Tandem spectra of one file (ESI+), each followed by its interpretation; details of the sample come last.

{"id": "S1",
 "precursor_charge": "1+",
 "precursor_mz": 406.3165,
 "peak_list": [[81.0336, 37, "C5H5O+"], [81.0700, 16, "C6H9+"], [83.0856, 17, "C6H11+"], [93.0699, 14, "C7H9+"], [95.0855, 16, "C7H11+"], [107.0856, 14, "C8H11+"], [121.0649, 14, "C8H9O+"], [131.0857, 15, "C10H11+"], [193.1228, 17, "C12H17O2+"], [195.1384, 100, "C12H19O2+"], [196.1418, 17], [203.1432, 27, "C14H19O+"], [235.1693, 31], [317.2472, 33, "C21H33O2+ loss of H11NO4"]]}
C21H44NO6+; most likely C21H40O6 as [M+NH4]+. No structure assigned. It comes off at 217 s.

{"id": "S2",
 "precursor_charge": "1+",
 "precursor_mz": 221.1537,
 "peak_list": [[90.9766, 98], [111.0806, 100, "C7H11O+"], [112.0838, 8], [119.0493, 8, "C8H7O+"], [119.0857, 16, "C9H11+"], [123.0805, 26, "C8H11O+ loss of C6H10O"], [174.9852, 7], [175.1485, 14, "C13H19+ loss of CH2O2"], [178.1232, 8], [185.1327, 13, "C14H17+ loss of 2 H2O"], [191.1432, 53, "C13H19O+ loss of CH2O"], [192.1466, 7], [203.1435, 13, "C14H19O+ loss of H2O"], [221.1537, 54, "C14H21O2+ (precursor)"]]}
Ion formula C14H21O2+; adduct and structure open. It comes off at 215 s.

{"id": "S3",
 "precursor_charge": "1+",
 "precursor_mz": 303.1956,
 "peak_list": [[81.0701, 25, "C6H9+"], [90.9766, 52], [95.0855, 14, "C7H11+"], [117.0701, 32, "C9H9+"], [143.0857, 15, "C11H11+"], [159.1170, 36, "C12H15+"], [199.1486, 37, "C15H19+"], [227.1432, 26, "C16H19O+ loss of C3H8O2"], [239.1794, 47, "C18H23+ loss of CH2O2 + H2O"], [240.1833, 13], [257.1900, 100, "C18H25O+ loss of CH2O2"], [258.1934, 24], [285.1849, 44, "C19H25O2+ loss of H2O"], [303.1960, 30, "C19H27O3+ (precursor)"]]}
Ion formula C19H27O3+; adduct and structure open. It comes off at 213 s.

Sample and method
Organism: Homo sapiens
MS platform: Q Exactive
Study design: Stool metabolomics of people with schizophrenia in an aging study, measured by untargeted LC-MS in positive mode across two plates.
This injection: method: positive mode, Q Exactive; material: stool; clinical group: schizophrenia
Dataset: Schizophrenia and aging study
Accession: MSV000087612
